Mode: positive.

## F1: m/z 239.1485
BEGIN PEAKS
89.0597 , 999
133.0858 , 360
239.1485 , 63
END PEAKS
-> The ion is C10H23O6+. Class: Organooxygen compounds. Possibly formed in the source. Retention time: 0.6 min.
Peak assignments: 89.0597 C4H9O2+ | 133.0858 C6H13O3+ | 239.1485 C10H23O6+ precursor

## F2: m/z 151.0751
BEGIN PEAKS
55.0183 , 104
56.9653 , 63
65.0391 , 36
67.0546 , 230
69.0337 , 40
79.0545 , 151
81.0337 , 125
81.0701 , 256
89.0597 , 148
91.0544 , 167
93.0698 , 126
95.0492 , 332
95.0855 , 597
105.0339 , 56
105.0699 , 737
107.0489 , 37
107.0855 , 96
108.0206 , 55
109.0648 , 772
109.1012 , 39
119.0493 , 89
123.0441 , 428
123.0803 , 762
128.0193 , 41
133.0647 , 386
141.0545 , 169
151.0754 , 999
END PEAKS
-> The ion is C9H11O2+. Retention time: 0.7 min.
Peak assignments: 55.0183 C3H3O+ (loss of C6H8O) | 65.0391 C5H5+ (loss of C4H6O2) | 67.0546 C5H7+ (loss of C4H4O2) | 69.0337 C4H5O+ (loss of C5H6O) | 79.0545 C6H7+ (loss of C3H4O2) | 81.0337 C5H5O+ (loss of C4H6O) | 81.0701 C6H9+ (loss of C3H2O2) | 91.0544 C7H7+ (loss of C2H4O2) | 93.0698 C7H9+ (loss of C2H2O2) | 95.0492 C6H7O+ (loss of C3H4O) | 95.0855 C7H11+ (loss of C2O2) | 105.0339 C7H5O+ (loss of C2H6O) | 105.0699 C8H9+ (loss of CH2O2) | 107.0489 C7H7O+ (loss of C2H4O) | 107.0855 C8H11+ (loss of CO2) | 109.0648 C7H9O+ (loss of C2H2O) | 119.0493 C8H7O+ (loss of CH4O) | 123.0441 C7H7O2+ (loss of C2H4) | 123.0803 C8H11O+ (loss of CO) | 133.0647 C9H9O+ (loss of H2O) | 151.0754 C9H11O2+ precursor

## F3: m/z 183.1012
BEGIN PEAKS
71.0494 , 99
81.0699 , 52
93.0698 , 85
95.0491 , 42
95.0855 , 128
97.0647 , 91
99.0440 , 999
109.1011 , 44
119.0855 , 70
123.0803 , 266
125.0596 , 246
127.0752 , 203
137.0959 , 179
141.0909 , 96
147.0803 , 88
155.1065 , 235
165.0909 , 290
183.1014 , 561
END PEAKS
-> The ion is C10H15O3+. Retention time: 1.2 min.
Peak assignments: 71.0494 C4H7O+ | 81.0699 C6H9+ | 93.0698 C7H9+ (loss of C3H6O3) | 95.0491 C6H7O+ (loss of C4H8O2) | 95.0855 C7H11+ (loss of C3H4O3) | 97.0647 C6H9O+ (loss of C4H6O2) | 99.0440 C5H7O2+ (loss of C5H8O) | 109.1011 C8H13+ (loss of C2H2O3) | 119.0855 C9H11+ (loss of CH2O2 + H2O) | 123.0803 C8H11O+ (loss of C2H4O2) | 125.0596 C7H9O2+ (loss of C3H6O) | 127.0752 C7H11O2+ (loss of C3H4O) | 137.0959 C9H13O+ (loss of CH2O2) | 141.0909 C8H13O2+ (loss of C2H2O) | 147.0803 C10H11O+ (loss of 2 H2O) | 155.1065 C9H15O2+ (loss of CO) | 165.0909 C10H13O2+ (loss of H2O) | 183.1014 C10H15O3+ precursor

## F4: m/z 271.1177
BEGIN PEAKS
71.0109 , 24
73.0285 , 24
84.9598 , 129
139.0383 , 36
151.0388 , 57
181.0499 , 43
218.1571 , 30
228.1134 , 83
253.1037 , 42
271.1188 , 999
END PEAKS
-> Unknown. Retention time: 1.3 min.

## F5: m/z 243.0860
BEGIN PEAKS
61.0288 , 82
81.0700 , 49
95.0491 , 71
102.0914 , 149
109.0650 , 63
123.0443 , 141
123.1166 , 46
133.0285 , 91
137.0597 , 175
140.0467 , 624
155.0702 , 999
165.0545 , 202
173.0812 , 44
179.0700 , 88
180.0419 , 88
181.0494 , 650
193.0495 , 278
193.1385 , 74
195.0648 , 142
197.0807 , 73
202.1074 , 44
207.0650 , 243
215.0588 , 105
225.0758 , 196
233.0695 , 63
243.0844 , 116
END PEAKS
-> Likely formula C11H14O6 ([M+H]+, ion C11H15O6+). Class: Organooxygen compounds. Retention time: 1.1 min.
Structure candidates for C11H14O6 [M+H]+, most likely first: 0.48 2,3-dihydroxy-1-(4-hydroxy-3,5-dimethoxyphenyl)propan-1-one, COc1cc(C(=O)C(O)CO)cc(OC)c1O | 0.04 methyl 2-hydroxy-2-(4-hydroxy-3,5-dimethoxyphenyl)acetate, COC(=O)C(O)c1cc(OC)c(O)c(OC)c1 | 0.48 other
Peak assignments: 61.0288 C2H5O2+ | 81.0700 C6H9+ | 95.0491 C6H7O+ | 109.0650 C7H9O+ | 123.0443 C7H7O2+ | 133.0285 C8H5O2+ | 137.0597 C8H9O2+ | 140.0467 C7H8O3+• | 155.0702 C8H11O3+ (loss of C3H4O3) | 165.0545 C9H9O3+ (loss of C2H6O3) | 173.0812 C8H13O4+ (loss of C3H2O2) | 179.0700 C10H11O3+ (loss of CH2O2 + H2O) | 181.0494 C9H9O4+ (loss of C2H6O2) | 193.0495 C10H9O4+ (loss of CH6O2) | 195.0648 C10H11O4+ (loss of CH4O2) | 197.0807 C10H13O4+ (loss of CH2O2) | 207.0650 C11H11O4+ (loss of 2 H2O) | 225.0758 C11H13O5+ (loss of H2O) | 243.0844 C11H15O6+ precursor

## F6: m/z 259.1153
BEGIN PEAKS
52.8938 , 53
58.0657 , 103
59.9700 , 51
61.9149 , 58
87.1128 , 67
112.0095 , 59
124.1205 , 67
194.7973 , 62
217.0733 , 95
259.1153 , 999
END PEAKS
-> No confident match or formula. Retention time: 0.8 min.

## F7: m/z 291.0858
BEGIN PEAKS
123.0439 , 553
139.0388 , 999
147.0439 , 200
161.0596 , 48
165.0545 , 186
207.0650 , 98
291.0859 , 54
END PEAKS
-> C15H14O6, seen as [M+H]+. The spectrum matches epicatechin, Oc1cc(O)c2c(c1)OC(c1ccc(O)c(O)c1)C(O)C2 (MSI level 2). Ambiguous: 3`,4,4`,5,7-Pentahydroxyflavan (Oc1cc(O)c2c(c1)OC(c1ccc(O)c(O)c1)CC2O) fits too. Compound class: Flavonoids. Retention time: 1.3 min.
Peak assignments: 123.0439 C7H7O2+ | 139.0388 C7H7O3+ | 147.0439 C9H7O2+ | 161.0596 C10H9O2+ | 165.0545 C9H9O3+ | 207.0650 C11H11O4+ (loss of C4H4O2) | 291.0859 C15H15O6+ precursor

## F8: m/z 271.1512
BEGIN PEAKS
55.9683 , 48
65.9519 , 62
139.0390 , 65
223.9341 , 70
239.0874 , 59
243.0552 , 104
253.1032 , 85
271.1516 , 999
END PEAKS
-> Unassigned. Retention time: 0.9 min.

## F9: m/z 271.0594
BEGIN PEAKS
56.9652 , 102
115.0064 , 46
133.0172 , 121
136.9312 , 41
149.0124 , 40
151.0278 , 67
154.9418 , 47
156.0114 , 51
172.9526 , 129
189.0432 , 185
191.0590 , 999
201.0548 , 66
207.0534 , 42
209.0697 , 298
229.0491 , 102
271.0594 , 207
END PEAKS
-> Not annotated. Retention time: 0.6 min.

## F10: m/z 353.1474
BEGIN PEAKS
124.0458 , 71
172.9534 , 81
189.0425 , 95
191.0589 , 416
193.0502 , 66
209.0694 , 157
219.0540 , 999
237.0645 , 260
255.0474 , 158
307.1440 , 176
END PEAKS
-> Unknown. Retention time: 0.6 min.

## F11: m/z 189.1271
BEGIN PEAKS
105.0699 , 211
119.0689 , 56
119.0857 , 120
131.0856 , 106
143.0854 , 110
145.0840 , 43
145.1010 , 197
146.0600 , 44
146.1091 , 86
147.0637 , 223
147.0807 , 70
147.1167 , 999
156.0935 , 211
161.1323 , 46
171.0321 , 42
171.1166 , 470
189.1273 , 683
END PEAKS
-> The ion is C13H17O+. Retention time: 0.9 min.
Peak assignments: 105.0699 C8H9+ (loss of C5H8O) | 119.0857 C9H11+ (loss of C4H6O) | 131.0856 C10H11+ (loss of C3H6O) | 143.0854 C11H11+ (loss of C2H6O) | 145.1010 C11H13+ (loss of C2H4O) | 147.0807 C10H11O+ (loss of C3H6) | 147.1167 C11H15+ (loss of C2H2O) | 156.0935 C12H12+• | 161.1323 C12H17+ (loss of CO) | 171.1166 C13H15+ (loss of H2O) | 189.1273 C13H17O+ precursor

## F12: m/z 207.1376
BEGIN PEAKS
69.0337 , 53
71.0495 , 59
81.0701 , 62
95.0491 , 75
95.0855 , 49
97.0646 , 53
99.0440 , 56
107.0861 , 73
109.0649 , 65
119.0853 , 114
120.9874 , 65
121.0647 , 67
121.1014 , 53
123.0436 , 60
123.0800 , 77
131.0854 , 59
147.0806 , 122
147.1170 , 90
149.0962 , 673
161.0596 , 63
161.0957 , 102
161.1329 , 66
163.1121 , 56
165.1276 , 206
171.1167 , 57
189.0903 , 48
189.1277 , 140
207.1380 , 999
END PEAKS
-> The ion is C13H19O2+. Retention time: 1.2 min.
Peak assignments: 69.0337 C4H5O+ | 71.0495 C4H7O+ | 81.0701 C6H9+ | 95.0491 C6H7O+ | 95.0855 C7H11+ | 97.0646 C6H9O+ | 99.0440 C5H7O2+ | 107.0861 C8H11+ | 109.0649 C7H9O+ (loss of C6H10O) | 119.0853 C9H11+ (loss of C4H8O2) | 121.0647 C8H9O+ (loss of C5H10O) | 121.1014 C9H13+ (loss of C4H6O2) | 123.0436 C7H7O2+ (loss of C6H12) | 123.0800 C8H11O+ (loss of C5H8O) | 131.0854 C10H11+ (loss of C3H8O2) | 147.0806 C10H11O+ (loss of C3H8O) | 147.1170 C11H15+ (loss of C2H4O2) | 149.0962 C10H13O+ (loss of C3H6O) | 161.0957 C11H13O+ (loss of C2H6O) | 161.1329 C12H17+ (loss of CH2O2) | 163.1121 C11H15O+ (loss of C2H4O) | 165.1276 C11H17O+ (loss of C2H2O) | 171.1167 C13H15+ (loss of 2 H2O) | 189.1277 C13H17O+ (loss of H2O) | 207.1380 C13H19O2+ precursor

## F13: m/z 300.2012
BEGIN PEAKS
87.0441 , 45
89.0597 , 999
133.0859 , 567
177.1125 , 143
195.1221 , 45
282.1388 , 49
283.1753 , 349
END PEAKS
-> Best structure, with high confidence: Hexaethylene glycol, OCCOCCOCCOCCOCCOCCO (C12H26O7, [M+NH4]+). Class: Organooxygen compounds. Retention time: 1.1 min.
Structure candidates for C12H26O7 [M+NH4]+, most likely first: 0.94 Hexaethylene glycol, OCCOCCOCCOCCOCCOCCO | 0.06 other
Peak assignments: 87.0441 C4H7O2+ | 89.0597 C4H9O2+ | 133.0859 C6H13O3+ | 195.1221 C8H19O5+ | 283.1753 C12H27O7+ (loss of NH3)

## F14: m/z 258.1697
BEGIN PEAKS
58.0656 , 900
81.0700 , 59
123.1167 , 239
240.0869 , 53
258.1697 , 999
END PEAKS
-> Likely formula C13H23NO4 ([M+H]+, ion C13H24NO4+). Retention time: 0.6 min.
Structure candidates for C13H23NO4 [M+H]+, most likely first: 0.39 4-oxo-4-(2,2,6,6-tetramethylpiperidin-4-yl)oxybutanoic acid, CC1(C)CC(OC(=O)CCC(=O)O)CC(C)(C)N1 | 0.07 COC(=O)CC(=O)OC1CC(C)(C)NC(C)(C)C1 | 0.54 other
Peak assignments: 58.0656 C3H8N+ | 81.0700 C6H9+ | 123.1167 C9H15+ | 258.1697 C13H24NO4+ precursor

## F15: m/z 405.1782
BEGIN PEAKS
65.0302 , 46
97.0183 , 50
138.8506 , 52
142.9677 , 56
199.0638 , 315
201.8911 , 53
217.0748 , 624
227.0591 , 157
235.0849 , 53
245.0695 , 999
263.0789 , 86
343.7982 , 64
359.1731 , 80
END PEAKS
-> Not annotated. Retention time: 0.7 min.

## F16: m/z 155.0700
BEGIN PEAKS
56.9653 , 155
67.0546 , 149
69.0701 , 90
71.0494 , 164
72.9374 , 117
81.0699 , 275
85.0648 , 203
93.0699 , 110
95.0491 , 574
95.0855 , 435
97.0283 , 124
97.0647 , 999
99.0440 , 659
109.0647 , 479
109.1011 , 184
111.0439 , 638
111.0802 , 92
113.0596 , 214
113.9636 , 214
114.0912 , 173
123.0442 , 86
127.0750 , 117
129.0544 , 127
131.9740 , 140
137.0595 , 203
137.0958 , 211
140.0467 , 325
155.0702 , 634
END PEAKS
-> Likely formula C8H10O3 ([M+H]+, ion C8H11O3+). Retention time: 1.0 min.
Peak assignments: 67.0546 C5H7+ (loss of C3H4O3) | 69.0701 C5H9+ (loss of C3H2O3) | 71.0494 C4H7O+ (loss of C4H4O2) | 81.0699 C6H9+ (loss of C2H2O3) | 85.0648 C5H9O+ (loss of C3H2O2) | 93.0699 C7H9+ (loss of CH2O3) | 95.0491 C6H7O+ (loss of C2H4O2) | 97.0283 C5H5O2+ (loss of C3H6O) | 97.0647 C6H9O+ (loss of C2H2O2) | 99.0440 C5H7O2+ (loss of C3H4O) | 109.0647 C7H9O+ (loss of CH2O2) | 111.0439 C6H7O2+ (loss of C2H4O) | 111.0802 C7H11O+ (loss of CO2) | 113.0596 C6H9O2+ (loss of C2H2O) | 123.0442 C7H7O2+ (loss of CH4O) | 127.0750 C7H11O2+ (loss of CO) | 129.0544 C6H9O3+ (loss of C2H2) | 137.0595 C8H9O2+ (loss of H2O) | 140.0467 C7H8O3+• | 155.0702 C8H11O3+ precursor

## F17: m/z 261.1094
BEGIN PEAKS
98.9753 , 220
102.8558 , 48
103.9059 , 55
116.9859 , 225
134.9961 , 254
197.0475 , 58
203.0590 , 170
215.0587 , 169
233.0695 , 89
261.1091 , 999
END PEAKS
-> Not annotated. Retention time: 1.1 min.

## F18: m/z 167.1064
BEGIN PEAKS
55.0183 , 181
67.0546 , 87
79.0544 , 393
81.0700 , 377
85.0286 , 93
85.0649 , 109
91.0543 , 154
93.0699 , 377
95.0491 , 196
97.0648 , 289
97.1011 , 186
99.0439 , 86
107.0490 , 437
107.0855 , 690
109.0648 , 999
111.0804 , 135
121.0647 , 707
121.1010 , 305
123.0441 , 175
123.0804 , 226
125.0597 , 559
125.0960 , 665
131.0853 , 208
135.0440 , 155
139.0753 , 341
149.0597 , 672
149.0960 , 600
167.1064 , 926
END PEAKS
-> Likely formula C10H14O2 ([M+H]+, ion C10H15O2+). Retention time: 0.6 min.
Peak assignments: 55.0183 C3H3O+ | 67.0546 C5H7+ | 79.0544 C6H7+ (loss of C4H8O2) | 81.0700 C6H9+ (loss of C4H6O2) | 85.0286 C4H5O2+ (loss of C6H10) | 85.0649 C5H9O+ (loss of C5H6O) | 91.0543 C7H7+ (loss of C3H8O2) | 93.0699 C7H9+ (loss of C3H6O2) | 95.0491 C6H7O+ (loss of C4H8O) | 97.0648 C6H9O+ (loss of C4H6O) | 97.1011 C7H13+ (loss of C3H2O2) | 99.0439 C5H7O2+ (loss of C5H8) | 107.0490 C7H7O+ (loss of C3H8O) | 107.0855 C8H11+ (loss of C2H4O2) | 109.0648 C7H9O+ (loss of C3H6O) | 111.0804 C7H11O+ (loss of C3H4O) | 121.0647 C8H9O+ (loss of C2H6O) | 121.1010 C9H13+ (loss of CH2O2) | 123.0441 C7H7O2+ (loss of C3H8) | 123.0804 C8H11O+ (loss of C2H4O) | 125.0597 C7H9O2+ (loss of C3H6) | 125.0960 C8H13O+ (loss of C2H2O) | 131.0853 C10H11+ (loss of 2 H2O) | 139.0753 C8H11O2+ (loss of C2H4) | 149.0960 C10H13O+ (loss of H2O) | 167.1064 C10H15O2+ precursor

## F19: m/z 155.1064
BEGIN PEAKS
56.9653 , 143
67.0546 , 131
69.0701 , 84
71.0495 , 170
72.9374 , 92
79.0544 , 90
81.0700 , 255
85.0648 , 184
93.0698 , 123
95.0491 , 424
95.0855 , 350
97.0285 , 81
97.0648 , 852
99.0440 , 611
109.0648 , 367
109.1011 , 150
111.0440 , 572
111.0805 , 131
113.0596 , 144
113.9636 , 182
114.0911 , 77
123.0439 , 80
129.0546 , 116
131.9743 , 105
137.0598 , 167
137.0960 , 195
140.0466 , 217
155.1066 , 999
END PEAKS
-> The ion is C9H15O2+. Retention time: 1.0 min.
Peak assignments: 67.0546 C5H7+ (loss of C4H8O2) | 69.0701 C5H9+ (loss of C4H6O2) | 71.0495 C4H7O+ (loss of C5H8O) | 79.0544 C6H7+ (loss of C3H8O2) | 81.0700 C6H9+ (loss of C3H6O2) | 85.0648 C5H9O+ (loss of C4H6O) | 93.0698 C7H9+ (loss of C2H6O2) | 95.0491 C6H7O+ (loss of C3H8O) | 95.0855 C7H11+ (loss of C2H4O2) | 97.0285 C5H5O2+ (loss of C4H10) | 97.0648 C6H9O+ (loss of C3H6O) | 99.0440 C5H7O2+ (loss of C4H8) | 109.0648 C7H9O+ (loss of C2H6O) | 109.1011 C8H13+ (loss of CH2O2) | 111.0440 C6H7O2+ (loss of C3H8) | 111.0805 C7H11O+ (loss of C2H4O) | 113.0596 C6H9O2+ (loss of C3H6) | 137.0960 C9H13O+ (loss of H2O) | 155.1066 C9H15O2+ precursor

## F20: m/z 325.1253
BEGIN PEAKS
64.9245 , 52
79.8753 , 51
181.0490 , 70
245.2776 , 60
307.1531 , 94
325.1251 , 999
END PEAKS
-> Unknown. Retention time: 1.2 min.

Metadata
Source: Homo sapiens
MS platform: Q Exactive
Time: day 10
Clinical group: Staphylococcus aureus device infection
Extract: ethanol-water (1:1)
Method: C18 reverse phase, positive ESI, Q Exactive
Material: nasal cavity swab
Treatment: bacteriophage therapy with antibiotics
Title: Bacteriophage
Keywords: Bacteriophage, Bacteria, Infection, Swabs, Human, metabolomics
